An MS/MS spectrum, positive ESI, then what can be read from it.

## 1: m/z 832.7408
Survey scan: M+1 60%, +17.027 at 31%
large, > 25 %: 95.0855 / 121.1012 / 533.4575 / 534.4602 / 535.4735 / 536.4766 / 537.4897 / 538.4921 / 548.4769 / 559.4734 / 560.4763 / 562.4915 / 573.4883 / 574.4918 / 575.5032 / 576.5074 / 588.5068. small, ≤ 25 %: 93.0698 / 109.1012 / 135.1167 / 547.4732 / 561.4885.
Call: triacylglycerol; TG 49:3; C52H94O6; [M+NH4]+. Only the total of carbons and double bonds is known. RT 11.9 min. Collision energy 35.
Peaks: 575.5032: C37H67O4+; 573.4883: C37H65O4+; 561.4885: C36H65O4+; 559.4734: C36H63O4+; 547.4732: C35H63O4+; 537.4897: C34H65O4+; 535.4735: C34H63O4+; 533.4575: C34H61O4+; 135.1167: C10H15+; 121.1012: C9H13+; 109.1012: C8H13+; 95.0855: C7H11+; 93.0698: C7H9+

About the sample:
Organism: Homo sapiens
Mass spectrometer: Obitrap ID-X Tribrid
Clinical group: deceased body donor
Decomposition stage: Fresh
Time: 2-10 days (fresh, pre-placement)
Material: tibial bone
Method: reversed-phase C18, positive ESI, lipidomics
Study: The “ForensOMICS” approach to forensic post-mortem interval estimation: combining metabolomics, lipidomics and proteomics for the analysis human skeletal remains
